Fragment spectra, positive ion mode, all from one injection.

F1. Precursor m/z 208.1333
81.034 18 C5H5O+
95.049 15 C6H7O+
99.044 63 C5H7O2+
111.044 16 C6H7O2+ loss of C6H11N
113.060 21 C6H9O2+ loss of C6H9N
127.039 16
141.055 15
159.066 17
162.091 19 C10H12NO+ loss of C2H6O
173.081 20
180.101 14
190.085 42
190.122 90 C12H16NO+ loss of H2O
208.133 999 C12H18NO2+ (precursor)
Result: Composition C12H18NO2+; not identified further. Elutes at 75 s.

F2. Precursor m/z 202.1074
83.049 422 C5H7O+
84.045 944 C4H6NO+
99.044 699 C5H7O2+
110.060 639 C6H8NO+ loss of C3H8O3
111.044 873 C6H7O2+ loss of C3H9NO2
125.060 541 C7H9O2+ loss of C2H7NO2
126.055 932 C6H8NO2+ loss of C3H8O2
128.071 999 C6H10NO2+ loss of C3H6O2
129.102 518
142.086 725 C7H12NO2+ loss of C2H4O2
143.070 417 C7H11O3+ loss of C2H5NO
152.071 535 C8H10NO2+ loss of CH6O2
170.081 784 C8H12NO3+ loss of CH4O
202.106 764 C9H16NO4+ (precursor)
Result: Composition C9H16NO4+; not identified further. Elutes at 75 s.

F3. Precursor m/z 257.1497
95.049 113 C6H7O+
100.076 113 C5H10NO+
111.044 128 C6H7O2+
112.076 288 C6H10NO+
113.060 78 C6H9O2+
114.091 69 C6H12NO+
128.071 256 C6H10NO2+
140.071 93 C7H10NO2+
194.117 93 C11H16NO2+ loss of CH5NO2
212.128 117 C11H18NO3+ loss of CH3NO
215.103 63 C9H15N2O4+ loss of C3H6
222.113 222 C12H16NO3+ loss of H2O + NH3
240.123 999 C12H18NO4+ loss of NH3
257.151 303 C12H21N2O4+ (precursor)
Result: Composition C12H21N2O4+; not identified further. Elutes at 76 s.

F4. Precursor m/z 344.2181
83.086 165 C6H11+
100.039 450 C4H6NO2+
100.112 228 C6H14N+
114.091 208 C6H12NO+
128.071 157 C6H10NO2+
182.118 999 C10H16NO2+
200.128 240 C10H18NO3+
210.149 380 C12H20NO2+
217.155 150 C10H21N2O3+
309.133 146
309.181 435 C16H25N2O4+ loss of H2O + NH3
326.208 399 C16H28N3O4+ loss of H2O
327.191 575 C16H27N2O5+ loss of NH3
344.221 193 C16H30N3O5+ (precursor)
Result: C16H30N3O5+; most likely C16H29N3O5 as [M+H]+. No structure assigned. Elutes at 76 s.

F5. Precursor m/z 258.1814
96.081 103 C6H10N+
97.065 15
100.076 55 C5H10NO+
111.044 43 C6H7O2+
114.091 999 C6H12NO+
114.128 14
128.071 156 C6H10NO2+
131.118 82 C6H15N2O+
178.123 25
206.118 80
213.160 27
224.128 130
241.155 370 C12H21N2O3+ loss of NH3
258.181 159 C12H24N3O3+ (precursor)
Result: C12H24N3O3+; most likely C12H23N3O3 as [M+H]+. No structure assigned. Likely class: Fatty Acyls. Elutes at 77 s.
Structure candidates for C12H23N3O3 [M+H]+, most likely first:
NC(=O)CCCCCNC(=O)CCCCC(N)=O (in silico): 18%
other: 82%

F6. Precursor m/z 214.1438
86.097 410 C5H12N+
95.049 201 C6H7O+
111.044 125 C6H7O2+
128.071 187 C6H10NO2+ loss of C5H10O
140.071 158 C7H10NO2+ loss of C4H10O
141.000 252
154.086 129 C8H12NO2+ loss of C3H8O
158.027 125
168.139 195 C10H18NO+ loss of CH2O2
186.148 144 C10H20NO2+ loss of CO
196.095 180
196.133 516 C11H18NO2+ loss of H2O
197.115 125
214.145 999 C11H20NO3+ (precursor)
Result: Composition C11H20NO3+; not identified further. Elutes at 77 s.

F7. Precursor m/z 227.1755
83.086 38
100.076 20
100.112 999 C6H14N+
117.139 14
128.071 16
139.086 16
166.123 12
182.118 16
209.165 313 C12H21N2O+ loss of H2O
210.113 65
227.176 510 C12H23N2O2+ (precursor)
Result: Composition C12H23N2O2+; not identified further. Elutes at 78 s.

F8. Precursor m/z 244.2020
98.060 46 C5H8NO+
98.097 49 C6H12N+
100.076 231 C5H10NO+
100.112 807 C6H14N+
111.044 55 C6H7O2+
126.055 46 C6H8NO2+
128.071 89 C6H10NO2+
209.165 269 C12H21N2O+ loss of H2O + NH3
226.106 73
226.163 72
227.091 47
227.147 128
227.176 210 C12H23N2O2+ loss of NH3
244.202 999 C12H26N3O2+ (precursor)
Result: Composition C12H26N3O2+; not identified further. Elutes at 78 s.

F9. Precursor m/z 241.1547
85.065 359 C5H9O+
96.081 999 C6H10N+
97.065 67 C6H9O+
100.076 13
111.044 12
113.107 13
114.091 85 C6H12NO+
128.071 21
196.135 12
205.135 30
206.118 11
223.144 744 C12H19N2O2+ loss of H2O
224.128 57 C12H18NO3+ loss of NH3
241.155 385 C12H21N2O3+ (precursor)
Result: Composition C12H21N2O3+; not identified further. Elutes at 79 s.

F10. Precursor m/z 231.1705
86.060 229 C4H8NO+
86.097 481 C5H12N+
87.081 52 C5H11O+
100.076 106 C5H10NO+
104.107 57 C5H14NO+
111.044 123 C6H7O2+
112.076 41 C6H10NO+
128.071 216 C6H10NO2+
140.071 74
168.139 142 C10H18NO+ loss of CH5NO2
186.149 227 C10H20NO2+ loss of CH3NO
196.133 434 C11H18NO2+ loss of H2O + NH3
214.144 999 C11H20NO3+ loss of NH3
231.171 157 C11H23N2O3+ (precursor)
Result: C11H23N2O3+; most likely C11H22N2O3 as [M+H]+. No structure assigned. Likely class: Fatty Acyls. Elutes at 80 s.
Structure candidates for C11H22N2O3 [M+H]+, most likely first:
NC(=O)CCCCC(=O)NCCCCCO (in silico): 14%
other: 86%

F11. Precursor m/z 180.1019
113.060 31
120.081 40 C8H10N+ loss of C2H4O2
121.065 29
134.060 24
134.096 114 C9H12N+ loss of CH2O2
136.076 41 C8H10NO+ loss of C2H4O
138.091 43 C8H12NO+ loss of C2H2O
148.075 28
152.071 270 C8H10NO2+ loss of C2H4
152.107 36 C9H14NO+ loss of CO
162.055 26
162.091 796 C10H12NO+ loss of H2O
162.127 24
180.102 999 C10H14NO2+ (precursor)
Result: Composition C10H14NO2+; not identified further. Elutes at 80 s.

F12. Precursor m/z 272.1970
83.086 317 C6H11+
100.076 69 C5H10NO+
100.112 171 C6H14N+
111.044 56 C6H7O2+
128.071 158 C6H10NO2+
128.107 999 C7H14NO+
145.134 167 C7H17N2O+
209.165 77 C12H21N2O+ loss of CH5NO2
213.124 43 C10H17N2O3+ loss of C3H9N
227.143 32
227.176 390 C12H23N2O2+ loss of CH3NO
255.125 38
255.171 990 C13H23N2O3+ loss of NH3
272.196 276 C13H26N3O3+ (precursor)
Result: Composition C13H26N3O3+; not identified further. Likely class: Carboxylic acids and derivatives. Elutes at 81 s.

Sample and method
Source given for the study: environmental samples
Instrument: Q Exactive
Study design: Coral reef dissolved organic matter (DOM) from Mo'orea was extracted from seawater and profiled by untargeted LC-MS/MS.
Setting: coral reef, Mo'orea
Material: seawater DOM (PPL extract)
Method: Q Exactive LC-MS/MS, PPL extract
Study: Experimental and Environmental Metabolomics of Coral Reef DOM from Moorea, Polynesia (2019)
